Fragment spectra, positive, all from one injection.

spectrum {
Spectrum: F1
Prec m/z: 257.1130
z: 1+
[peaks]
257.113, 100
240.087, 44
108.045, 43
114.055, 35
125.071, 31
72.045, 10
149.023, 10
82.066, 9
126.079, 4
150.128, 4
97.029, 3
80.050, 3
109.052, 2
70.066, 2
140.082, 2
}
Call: C11H17N2O5+; most likely C11H16N2O5 as [M+H]+. No structure assigned. Estimated probability 0.86. Observed at 201 s.
Structure candidates for C11H16N2O5 [M+H]+, most likely first: 0.37 1-(beta-Ribofuranosyl)-1,4-dihydronicotinamide, NC(=O)C1=CN(C2OC(CO)C(O)C2O)C=CC1 | 0.63 none of these
Peaks: 70.066 C4H8N+ loss of C7H9NO5 | 72.045 C3H6NO+ loss of C8H11NO4 | 80.050 C5H6N+ loss of C6H11NO5 | 82.066 C5H8N+ loss of C6H9NO5 | 97.029 C5H5O2+ loss of C6H12N2O3 | 108.045 C6H6NO+ loss of C5H11NO4 | 114.055 C5H8NO2+ loss of C6H9NO3 | 125.071 C6H9N2O+ loss of C5H8O4 | 149.023 C8H5O3+ loss of C3H12N2O2 | 150.128 C10H16N+ loss of CHNO5 | 240.087 C11H14NO5+ loss of NH3 | 257.113 C11H17N2O5+ precursor

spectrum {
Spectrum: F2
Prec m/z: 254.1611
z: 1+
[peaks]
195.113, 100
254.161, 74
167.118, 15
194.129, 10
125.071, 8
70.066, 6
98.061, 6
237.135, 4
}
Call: The ion is C11H20N5O2+. Likely class: Carboxylic acids and derivatives. Estimated probability 1.00. Observed at 171 s.
Peaks: 70.066 C4H8N+ loss of C7H12N4O2 | 98.061 C5H8NO+ loss of C6H12N4O | 125.071 C6H9N2O+ loss of C5H11N3O | 167.118 C9H15N2O+ loss of C2H5N3O | 194.129 C10H16N3O+ loss of CH4N2O | 195.113 C10H15N2O2+ loss of CH5N3 | 237.135 C11H17N4O2+ loss of NH3 | 254.161 C11H20N5O2+ precursor

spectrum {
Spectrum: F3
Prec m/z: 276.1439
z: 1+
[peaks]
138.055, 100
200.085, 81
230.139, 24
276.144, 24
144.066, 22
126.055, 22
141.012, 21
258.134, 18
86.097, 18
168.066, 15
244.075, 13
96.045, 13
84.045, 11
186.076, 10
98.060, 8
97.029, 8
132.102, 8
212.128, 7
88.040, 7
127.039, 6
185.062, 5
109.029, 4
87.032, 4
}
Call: The ion is C12H22NO6+. Estimated probability 1.00. Observed at 125 s.
Structure candidates, most likely first: 0.17 CC(=O)NC1C(OC2CCC2)OC(CO)C(O)C1O as [M+H]+ | 0.09 CC(C)CC(NC(C=O)C(O)C(O)C(O)CO)C(=O)O as [M+H-H2O]+ | 0.74 none of these
Peaks: 84.045 C4H6NO+ loss of C8H16O5 | 86.097 C5H12N+ loss of C7H10O6 | 88.040 C3H6NO2+ loss of C9H16O4 | 96.045 C5H6NO+ loss of C7H16O5 | 97.029 C5H5O2+ loss of C7H17NO4 | 98.060 C5H8NO+ loss of C7H14O5 | 109.029 C6H5O2+ loss of C6H17NO4 | 126.055 C6H8NO2+ loss of C6H14O4 | 127.039 C6H7O3+ loss of C6H15NO3 | 132.102 C6H14NO2+ loss of C6H8O4 | 138.055 C7H8NO2+ loss of C5H14O4 | 144.066 C6H10NO3+ loss of C6H12O3 | 186.076 C8H12NO4+ loss of C4H10O2 | 212.128 C11H18NO3+ loss of CH2O2 + H2O | 230.139 C11H20NO4+ loss of CH2O2 | 258.134 C12H20NO5+ loss of H2O | 276.144 C12H22NO6+ precursor

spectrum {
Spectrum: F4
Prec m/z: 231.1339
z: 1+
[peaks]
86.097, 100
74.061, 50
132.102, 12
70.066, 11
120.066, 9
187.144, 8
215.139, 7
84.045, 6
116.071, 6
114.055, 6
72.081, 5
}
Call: The ion is C10H19N2O4+. Likely class: Carboxylic acids and derivatives. Estimated probability 0.99. Observed at 223 s.
Peaks: 70.066 C4H8N+ loss of C6H11NO4 | 72.081 C4H10N+ loss of C6H9NO4 | 74.061 C3H8NO+ loss of C7H11NO3 | 84.045 C4H6NO+ loss of C6H13NO3 | 86.097 C5H12N+ loss of C5H7NO4 | 114.055 C5H8NO2+ loss of C5H11NO2 | 116.071 C5H10NO2+ loss of C5H9NO2 | 120.066 C4H10NO3+ loss of C6H9NO | 132.102 C6H14NO2+ loss of C4H5NO2 | 187.144 C9H19N2O2+ loss of CO2

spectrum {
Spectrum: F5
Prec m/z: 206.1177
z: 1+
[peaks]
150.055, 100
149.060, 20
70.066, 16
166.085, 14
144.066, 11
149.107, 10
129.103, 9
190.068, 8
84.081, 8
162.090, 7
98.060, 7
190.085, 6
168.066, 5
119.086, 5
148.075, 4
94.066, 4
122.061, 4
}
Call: The ion is C12H16NO2+. Estimated probability 0.95. Observed at 181 s.
Peaks: 70.066 C4H8N+ loss of C8H8O2 | 84.081 C5H10N+ loss of C7H6O2 | 94.066 C6H8N+ loss of C6H8O2 | 98.060 C5H8NO+ loss of C7H8O | 119.086 C9H11+ loss of C3H5NO2 | 122.061 C7H8NO+ loss of C5H8O | 149.060 C9H9O2+ loss of C3H7N | 150.055 C8H8NO2+ loss of C4H8

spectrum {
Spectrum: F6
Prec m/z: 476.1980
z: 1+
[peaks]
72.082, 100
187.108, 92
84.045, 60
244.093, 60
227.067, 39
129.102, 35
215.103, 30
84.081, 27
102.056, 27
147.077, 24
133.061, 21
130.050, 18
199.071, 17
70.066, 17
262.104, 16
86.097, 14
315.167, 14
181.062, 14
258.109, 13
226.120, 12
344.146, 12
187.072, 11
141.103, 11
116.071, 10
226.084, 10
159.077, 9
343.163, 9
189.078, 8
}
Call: C18H30N5O10+; most likely C18H29N5O10 as [M+H]+. No structure assigned. Likely class: Polypeptides. Estimated probability 0.94. Observed at 179 s.
Structure candidates for C18H29N5O10 [M+H]+, most likely first: 0.20 CC(C)C(NC(=O)C(N)CC(=O)O)C(=O)NC(CCC(=O)O)C(=O)NC(CC(N)=O)C(=O)O (in silico) | 0.80 none of these
Peaks: 70.066 C4H8N+ | 72.082 C4H10N+ | 84.045 C4H6NO+ | 84.081 C5H10N+ | 86.097 C5H12N+ | 102.056 C4H8NO2+ | 116.071 C5H10NO2+ | 129.102 C6H13N2O+ | 130.050 C5H8NO3+ | 133.061 C4H9N2O3+ | 141.103 C7H13N2O+ | 147.077 C5H11N2O3+ | 159.077 C6H11N2O3+ | 181.062 C8H9N2O3+ | 187.072 C7H11N2O4+ | 187.108 C8H15N2O3+ | 189.078 C9H9N4O+ | 199.071 C8H11N2O4+ | 215.103 C9H15N2O4+ | 226.084 C9H12N3O4+ | 226.120 C10H16N3O3+ | 227.067 C9H11N2O5+ | 244.093 C9H14N3O5+ | 258.109 C10H16N3O5+ | 262.104 C9H16N3O6+ | 315.167 C13H23N4O5+ loss of C5H7NO5 | 344.146 C14H22N3O7+ loss of C4H8N2O3

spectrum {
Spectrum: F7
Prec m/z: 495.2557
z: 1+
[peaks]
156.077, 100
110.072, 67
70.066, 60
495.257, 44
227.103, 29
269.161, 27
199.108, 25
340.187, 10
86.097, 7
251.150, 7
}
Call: C22H35N6O7+; most likely C22H34N6O7 as [M+H]+. No structure assigned. Likely class: Polypeptides. Estimated probability 1.00. Observed at 187 s.
Peaks: 70.066 C4H8N+ | 86.097 C5H12N+ | 110.072 C5H8N3+ | 156.077 C6H10N3O2+ | 199.108 C9H15N2O3+ | 227.103 C10H15N2O4+ | 340.187 C16H26N3O5+ loss of C6H9N3O2 | 495.257 C22H35N6O7+ precursor

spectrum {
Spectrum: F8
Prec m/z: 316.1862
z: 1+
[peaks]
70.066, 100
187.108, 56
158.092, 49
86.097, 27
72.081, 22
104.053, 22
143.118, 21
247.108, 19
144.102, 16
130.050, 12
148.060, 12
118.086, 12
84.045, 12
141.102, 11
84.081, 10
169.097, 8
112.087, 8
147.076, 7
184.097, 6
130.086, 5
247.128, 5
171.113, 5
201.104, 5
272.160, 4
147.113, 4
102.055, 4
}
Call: C14H26N3O5+; most likely C14H25N3O5 as [M+H]+. No structure assigned. Estimated probability 0.96. Observed at 217 s.
Peaks: 70.066 C4H8N+ | 72.081 C4H10N+ | 84.045 C4H6NO+ | 84.081 C5H10N+ | 86.097 C5H12N+ | 102.055 C4H8NO2+ | 112.087 C5H10N3+ | 118.086 C5H12NO2+ loss of C9H14N2O3 | 130.050 C5H8NO3+ loss of C9H18N2O2 | 130.086 C6H12NO2+ loss of C8H14N2O3 | 141.102 C7H13N2O+ loss of C7H13NO4 | 143.118 C7H15N2O+ loss of C7H11NO4 | 144.102 C7H14NO2+ loss of C7H12N2O3 | 147.076 C5H11N2O3+ loss of C9H15NO2 | 147.113 C6H15N2O2+ loss of C8H11NO3 | 148.060 C5H10NO4+ loss of C9H16N2O | 158.092 C6H12N3O2+ loss of C8H14O3 | 169.097 C8H13N2O2+ loss of C6H13NO3 | 171.113 C8H15N2O2+ loss of C6H11NO3 | 184.097 C9H14NO3+ loss of C5H12N2O2 | 187.108 C8H15N2O3+ loss of C6H11NO2 | 272.160 C12H22N3O4+ loss of C2H4O

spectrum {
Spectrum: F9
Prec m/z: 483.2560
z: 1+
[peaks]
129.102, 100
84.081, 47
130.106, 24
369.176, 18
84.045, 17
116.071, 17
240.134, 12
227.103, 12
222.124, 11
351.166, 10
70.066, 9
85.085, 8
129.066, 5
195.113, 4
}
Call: C21H35N6O7+; most likely C21H34N6O7 as [M+H]+. No structure assigned. Estimated probability 0.94. Observed at 191 s.
Structure candidates for C21H34N6O7 [M+H]+, most likely first: 0.20 NCCCCC(NC(=O)C(CCC(N)=O)NC(=O)C1CCC(=O)N1)C(=O)N1CCCC1C(=O)O (in silico) | 0.80 none of these
Peaks: 70.066 C4H8N+ | 84.045 C4H6NO+ | 84.081 C5H10N+ | 116.071 C5H10NO2+ | 129.066 C5H9N2O2+ | 129.102 C6H13N2O+ | 195.113 C10H15N2O2+ | 222.124 C11H16N3O2+ | 227.103 C10H15N2O4+ | 240.134 C11H18N3O3+ | 351.166 C16H23N4O5+ loss of C5H12N2O2

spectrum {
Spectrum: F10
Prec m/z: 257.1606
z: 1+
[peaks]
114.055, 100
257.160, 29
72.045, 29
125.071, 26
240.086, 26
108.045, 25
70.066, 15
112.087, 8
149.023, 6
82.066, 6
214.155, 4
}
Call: C11H21N4O3+; most likely C11H20N4O3 as [M+H]+. No structure assigned. Estimated probability 0.87. Observed at 223 s.
Peaks: 70.066 C4H8N+ loss of C7H13N3O3 | 72.045 C3H6NO+ loss of C8H15N3O2 | 82.066 C5H8N+ loss of C6H13N3O3 | 108.045 C6H6NO+ loss of C5H15N3O2 | 112.087 C5H10N3+ loss of C6H11NO3 | 114.055 C5H8NO2+ loss of C6H13N3O | 125.071 C6H9N2O+ loss of C5H12N2O2 | 214.155 C10H20N3O2+ loss of HNCO | 257.160 C11H21N4O3+ precursor

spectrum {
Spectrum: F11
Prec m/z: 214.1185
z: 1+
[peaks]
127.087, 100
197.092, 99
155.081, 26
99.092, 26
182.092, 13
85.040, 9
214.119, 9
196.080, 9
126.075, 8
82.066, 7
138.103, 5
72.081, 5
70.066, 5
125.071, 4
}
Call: C9H16N3O3+; most likely C9H15N3O3 as [M+H]+. No structure assigned. Likely class: Carboxylic acids and derivatives. Estimated probability 0.92. Observed at 235 s.
Structure candidates for C9H15N3O3 [M+H]+, most likely first: 0.19 2-[(2S,5S)-3,6-dioxo-5-propan-2-ylpiperazin-2-yl]acetamide, CC(C)C1NC(=O)C(CC(N)=O)NC1=O (in silico) | 0.81 none of these
Peaks: 70.066 C4H8N+ loss of C5H8N2O3 | 72.081 C4H10N+ loss of C5H6N2O3 | 82.066 C5H8N+ loss of C4H8N2O3 | 85.040 C3H5N2O+ loss of C6H11NO2 | 99.092 C5H11N2+ loss of C4H5NO3 | 125.071 C6H9N2O+ loss of C3H7NO2 | 127.087 C6H11N2O+ loss of C3H5NO2 | 138.103 C7H12N3+ loss of C2H4O3 | 155.081 C7H11N2O2+ loss of C2H5NO | 182.092 C8H12N3O2+ loss of CH4O | 197.092 C9H13N2O3+ loss of NH3 | 214.119 C9H16N3O3+ precursor

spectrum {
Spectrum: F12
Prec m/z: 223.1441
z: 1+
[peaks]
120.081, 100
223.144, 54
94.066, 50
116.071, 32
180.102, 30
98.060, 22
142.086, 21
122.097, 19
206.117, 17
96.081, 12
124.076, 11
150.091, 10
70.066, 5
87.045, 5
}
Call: The ion is C12H19N2O2+. Estimated probability 0.96. Observed at 251 s.
Peaks: 70.066 C4H8N+ loss of C8H11NO2 | 87.045 C4H7O2+ loss of C8H12N2 | 94.066 C6H8N+ loss of C6H11NO2 | 96.081 C6H10N+ loss of C6H9NO2 | 98.060 C5H8NO+ loss of C7H11NO | 116.071 C5H10NO2+ loss of C7H9N | 120.081 C8H10N+ loss of C4H9NO2 | 122.097 C8H12N+ loss of C4H7NO2 | 124.076 C7H10NO+ loss of C5H9NO | 142.086 C7H12NO2+ loss of C5H7N | 150.091 C9H12NO+ loss of C3H7NO | 180.102 C10H14NO2+ loss of C2H5N | 206.117 C12H16NO2+ loss of NH3 | 223.144 C12H19N2O2+ precursor

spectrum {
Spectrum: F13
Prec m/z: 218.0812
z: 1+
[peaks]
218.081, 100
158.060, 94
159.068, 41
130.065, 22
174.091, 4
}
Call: C12H12NO3+; most likely C12H11NO3 as [M+H]+. No structure assigned. Estimated probability 0.82. Observed at 242 s.
Peaks: 130.065 C9H8N+ loss of C3H4O3 | 158.060 C10H8NO+ loss of C2H4O2 | 159.068 C10H9NO+• | 174.091 C11H12NO+ loss of CO2 | 218.081 C12H12NO3+ precursor

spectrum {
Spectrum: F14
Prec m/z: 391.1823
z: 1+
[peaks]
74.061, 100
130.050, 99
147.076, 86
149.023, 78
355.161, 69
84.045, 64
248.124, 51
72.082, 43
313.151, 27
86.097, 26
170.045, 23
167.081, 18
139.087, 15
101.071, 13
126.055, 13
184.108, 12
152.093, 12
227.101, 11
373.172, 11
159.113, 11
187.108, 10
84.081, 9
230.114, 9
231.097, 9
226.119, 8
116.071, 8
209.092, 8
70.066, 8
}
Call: C15H27N4O8+; most likely C15H26N4O8 as [M+H]+. No structure assigned. Estimated probability 1.00. Observed at 209 s.
Peaks: 70.066 C4H8N+ | 72.082 C4H10N+ | 74.061 C3H8NO+ | 84.045 C4H6NO+ | 84.081 C5H10N+ | 86.097 C5H12N+ | 101.071 C4H9N2O+ | 116.071 C5H10NO2+ | 126.055 C6H8NO2+ | 130.050 C5H8NO3+ | 139.087 C7H11N2O+ | 147.076 C5H11N2O3+ | 149.023 C8H5O3+ | 159.113 C7H15N2O2+ | 167.081 C8H11N2O2+ | 170.045 C7H8NO4+ | 184.108 C8H14N3O2+ | 187.108 C8H15N2O3+ | 209.092 C10H13N2O3+ loss of C5H14N2O5 | 226.119 C10H16N3O3+ loss of C5H11NO5 | 230.114 C9H16N3O4+ loss of C6H11NO4 | 231.097 C9H15N2O5+ loss of C6H12N2O3 | 248.124 C9H18N3O5+ loss of C6H9NO3 | 313.151 C13H21N4O5+ loss of C2H6O3 | 355.161 C15H23N4O6+ loss of 2 H2O | 373.172 C15H25N4O7+ loss of H2O

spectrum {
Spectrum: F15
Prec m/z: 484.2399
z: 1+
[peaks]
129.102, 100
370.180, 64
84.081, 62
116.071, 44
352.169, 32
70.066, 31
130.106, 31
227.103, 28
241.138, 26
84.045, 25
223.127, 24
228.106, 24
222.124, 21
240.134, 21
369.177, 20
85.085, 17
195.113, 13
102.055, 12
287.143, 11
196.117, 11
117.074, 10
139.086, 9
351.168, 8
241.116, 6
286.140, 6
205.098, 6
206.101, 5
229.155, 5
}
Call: C21H34N5O8+; most likely C21H33N5O8 as [M+H]+. No structure assigned. Estimated probability 0.90. Observed at 224 s.
Structure candidates, most likely first: 0.10 NCCCCC(NC(=O)C1CCC(=O)N1)C(=O)NC(CCC(=O)O)C(=O)N1CCCC1C(=O)O as [M+H]+ (in silico) | 0.04 NCCCCC(NC(=O)C(N)CCC(=O)O)C(=O)NC(CCC(=O)O)C(=O)N1CCCC1C(=O)O as [M+H-H2O]+ (in silico) | 0.86 none of these
Peaks: 70.066 C4H8N+ | 84.045 C4H6NO+ | 84.081 C5H10N+ | 102.055 C4H8NO2+ | 116.071 C5H10NO2+ | 129.102 C6H13N2O+ | 139.086 C7H11N2O+ | 195.113 C10H15N2O2+ | 205.098 C11H13N2O2+ | 222.124 C11H16N3O2+ | 227.103 C10H15N2O4+ | 229.155 C11H21N2O3+ | 240.134 C11H18N3O3+ | 286.140 C12H20N3O5+ loss of C9H14N2O3 | 287.143 C19H17N3+• | 351.168 C16H23N4O5+ loss of C5H11NO3 | 369.177 C16H25N4O6+ loss of C5H9NO2

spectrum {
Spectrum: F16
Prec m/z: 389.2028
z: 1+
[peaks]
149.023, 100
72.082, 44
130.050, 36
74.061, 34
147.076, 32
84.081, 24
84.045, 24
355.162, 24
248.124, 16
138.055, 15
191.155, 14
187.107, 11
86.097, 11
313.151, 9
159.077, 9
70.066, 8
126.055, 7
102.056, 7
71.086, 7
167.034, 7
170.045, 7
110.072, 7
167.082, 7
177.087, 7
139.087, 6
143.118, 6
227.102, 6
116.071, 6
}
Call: C16H29N4O7+; most likely C16H28N4O7 as [M+H]+. No structure assigned. Estimated probability 0.92. Observed at 176 s.
Peaks: 70.066 C4H8N+ | 71.086 C5H11+ | 72.082 C4H10N+ | 74.061 C3H8NO+ | 84.045 C4H6NO+ | 84.081 C5H10N+ | 86.097 C5H12N+ | 102.056 C4H8NO2+ | 110.072 C5H8N3+ | 116.071 C5H10NO2+ | 126.055 C6H8NO2+ | 130.050 C5H8NO3+ | 138.055 C7H8NO2+ | 139.087 C7H11N2O+ | 143.118 C7H15N2O+ | 147.076 C5H11N2O3+ | 149.023 C8H5O3+ | 159.077 C6H11N2O3+ | 167.034 C8H7O4+ | 167.082 C8H11N2O2+ | 170.045 C7H8NO4+ | 177.087 C6H13N2O4+ | 187.107 C8H15N2O3+ | 191.155 C12H19N2+ loss of C4H10N2O7 | 227.102 C10H15N2O4+ loss of C6H14N2O3 | 248.124 C9H18N3O5+ loss of C7H11NO2 | 313.151 C13H21N4O5+ loss of C3H8O2 | 355.162 C15H23N4O6+ loss of CH6O

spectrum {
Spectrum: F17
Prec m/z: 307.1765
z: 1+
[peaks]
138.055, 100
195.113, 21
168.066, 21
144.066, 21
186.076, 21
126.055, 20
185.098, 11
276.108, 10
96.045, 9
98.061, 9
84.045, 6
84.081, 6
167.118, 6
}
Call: C15H23N4O3+ fits the precursor and fragments; [M+H]+ of C15H22N4O3. Structure not assigned. Observed at 179 s.
Peaks: 84.045 C4H6NO+ | 84.081 C5H10N+ | 96.045 C5H6NO+ | 98.061 C5H8NO+ | 126.055 C6H8NO2+ loss of C9H15N3O | 138.055 C7H8NO2+ loss of C8H15N3O | 144.066 C6H10NO3+ loss of C9H13N3 | 167.118 C9H15N2O+ loss of C6H8N2O2 | 168.066 C8H10NO3+ loss of C7H13N3 | 195.113 C10H15N2O2+ loss of C5H8N2O

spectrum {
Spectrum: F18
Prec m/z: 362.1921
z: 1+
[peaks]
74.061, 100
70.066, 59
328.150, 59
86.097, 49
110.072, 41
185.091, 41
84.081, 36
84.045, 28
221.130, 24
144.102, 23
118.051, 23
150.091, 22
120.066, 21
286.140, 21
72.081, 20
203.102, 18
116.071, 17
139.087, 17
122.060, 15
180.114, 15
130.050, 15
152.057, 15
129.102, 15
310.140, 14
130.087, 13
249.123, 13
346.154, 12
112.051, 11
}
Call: C15H28N3O7+; most likely C15H27N3O7 as [M+H]+. No structure assigned. Estimated probability 0.98. Observed at 238 s.
Peaks: 70.066 C4H8N+ | 72.081 C4H10N+ | 74.061 C3H8NO+ | 84.045 C4H6NO+ | 84.081 C5H10N+ | 86.097 C5H12N+ | 110.072 C5H8N3+ | 112.051 C4H6N3O+ | 116.071 C5H10NO2+ | 118.051 C4H8NO3+ | 120.066 C4H10NO3+ | 122.060 C7H8NO+ | 129.102 C6H13N2O+ | 130.050 C5H8NO3+ | 130.087 C6H12NO2+ | 139.087 C7H11N2O+ | 144.102 C7H14NO2+ | 150.091 C9H12NO+ | 180.114 C9H14N3O+ loss of C6H14O6 | 203.102 C8H15N2O4+ loss of C7H13NO3 | 221.130 C12H17N2O2+ loss of C3H11NO5 | 249.123 C13H17N2O3+ loss of C2H11NO4 | 286.140 C12H20N3O5+ loss of C3H8O2 | 310.140 C14H20N3O5+ loss of CH8O2 | 328.150 C14H22N3O6+ loss of CH6O

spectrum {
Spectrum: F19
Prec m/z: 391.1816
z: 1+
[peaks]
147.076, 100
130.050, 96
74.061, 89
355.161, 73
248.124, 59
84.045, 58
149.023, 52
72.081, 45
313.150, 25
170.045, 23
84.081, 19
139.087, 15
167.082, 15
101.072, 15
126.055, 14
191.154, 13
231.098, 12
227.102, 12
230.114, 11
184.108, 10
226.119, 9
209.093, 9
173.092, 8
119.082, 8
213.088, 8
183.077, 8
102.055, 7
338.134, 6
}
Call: C15H27N4O8+; most likely C15H26N4O8 as [M+H]+. No structure assigned. Estimated probability 1.00. Observed at 140 s.
Peaks: 72.081 C4H10N+ | 74.061 C3H8NO+ | 84.045 C4H6NO+ | 84.081 C5H10N+ | 101.072 C4H9N2O+ | 102.055 C4H8NO2+ | 119.082 C4H11N2O2+ | 126.055 C6H8NO2+ | 130.050 C5H8NO3+ | 139.087 C7H11N2O+ | 147.076 C5H11N2O3+ | 149.023 C8H5O3+ | 167.082 C8H11N2O2+ | 170.045 C7H8NO4+ | 173.092 C7H13N2O3+ | 183.077 C8H11N2O3+ | 184.108 C8H14N3O2+ | 191.154 C12H19N2+ | 213.088 C9H13N2O4+ loss of C6H14N2O4 | 226.119 C10H16N3O3+ loss of C5H11NO5 | 227.102 C10H15N2O4+ loss of C5H12N2O4 | 230.114 C9H16N3O4+ loss of C6H11NO4 | 231.098 C9H15N2O5+ loss of C6H12N2O3 | 248.124 C9H18N3O5+ loss of C6H9NO3 | 338.134 C15H20N3O6+ loss of 2 H2O + NH3 | 355.161 C15H23N4O6+ loss of 2 H2O

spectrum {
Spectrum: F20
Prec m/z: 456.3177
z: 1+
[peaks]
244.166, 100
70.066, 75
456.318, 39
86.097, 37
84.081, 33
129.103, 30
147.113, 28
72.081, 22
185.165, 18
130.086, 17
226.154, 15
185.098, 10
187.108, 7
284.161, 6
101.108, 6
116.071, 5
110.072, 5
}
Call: C22H42N5O5+; most likely C22H41N5O5 as [M+H]+. No structure assigned. Estimated probability 0.99. Observed at 235 s.
Structure candidates for C22H41N5O5 [M+H]+, most likely first: 0.04 CC(C)CC(N)C(=O)NC(C(=O)N1CCCC1C(=O)NC(CCCCN)C(=O)O)C(C)C (in silico) | 0.03 CCC(C)C(NC(=O)C(N)C(C)C)C(=O)N1CCCC1C(=O)NC(CCCCN)C(=O)O (in silico) | 0.03 CC(C)CC(NC(=O)C(N)C(C)C)C(=O)N1CCCC1C(=O)NC(CCCCN)C(=O)O (in silico) | 0.90 none of these
Peaks: 70.066 C4H8N+ | 72.081 C4H10N+ | 84.081 C5H10N+ | 86.097 C5H12N+ | 101.108 C5H13N2+ | 110.072 C5H8N3+ | 116.071 C5H10NO2+ | 129.103 C6H13N2O+ | 130.086 C6H12NO2+ | 147.113 C6H15N2O2+ | 185.165 C10H21N2O+ | 187.108 C8H15N2O3+ | 226.154 C11H20N3O2+ | 244.166 C11H22N3O3+ | 284.161 C13H22N3O4+ loss of C9H20N2O | 456.318 C22H42N5O5+ precursor

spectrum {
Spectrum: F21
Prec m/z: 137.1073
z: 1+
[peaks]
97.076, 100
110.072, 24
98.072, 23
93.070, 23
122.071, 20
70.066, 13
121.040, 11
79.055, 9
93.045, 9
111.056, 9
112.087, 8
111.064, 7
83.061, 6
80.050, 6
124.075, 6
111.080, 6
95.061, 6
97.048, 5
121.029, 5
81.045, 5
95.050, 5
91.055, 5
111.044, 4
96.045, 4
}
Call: The ion is C8H13N2+. Estimated probability 0.93. Observed at 138 s.
Peaks: 70.066 C4H8N+ loss of C4H5N | 79.055 C6H7+ loss of C2H6N2 | 80.050 C5H6N+ loss of C3H7N | 81.045 C4H5N2+ loss of C4H8 | 83.061 C4H7N2+ loss of C4H6 | 91.055 C7H7+ loss of CH6N2 | 93.045 C5H5N2+ loss of C3H8 | 93.070 C7H9+ loss of CH4N2 | 95.061 C5H7N2+ loss of C3H6 | 97.076 C5H9N2+ loss of C3H4

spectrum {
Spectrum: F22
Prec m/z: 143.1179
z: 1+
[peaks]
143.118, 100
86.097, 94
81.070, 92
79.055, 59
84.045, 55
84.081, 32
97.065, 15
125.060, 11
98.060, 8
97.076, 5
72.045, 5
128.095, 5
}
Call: The ion is C7H15N2O+. Estimated probability 1.00. Observed at 198 s.
Peaks: 72.045 C3H6NO+ loss of C4H9N | 79.055 C6H7+ loss of CH8N2O | 81.070 C6H9+ loss of CH6N2O | 84.045 C4H6NO+ loss of C3H9N | 84.081 C5H10N+ loss of C2H5NO | 86.097 C5H12N+ loss of C2H3NO | 97.065 C6H9O+ loss of CH6N2 | 97.076 C5H9N2+ loss of C2H6O | 98.060 C5H8NO+ loss of C2H7N | 143.118 C7H15N2O+ precursor

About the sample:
Study organism: Streptomyces
Acquired on: Q Exactive
Study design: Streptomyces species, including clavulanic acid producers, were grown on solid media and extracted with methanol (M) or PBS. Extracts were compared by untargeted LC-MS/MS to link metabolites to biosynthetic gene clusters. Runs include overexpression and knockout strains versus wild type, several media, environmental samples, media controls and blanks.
This injection: extract: methanol; medium: SY; genotype: wild type
Project: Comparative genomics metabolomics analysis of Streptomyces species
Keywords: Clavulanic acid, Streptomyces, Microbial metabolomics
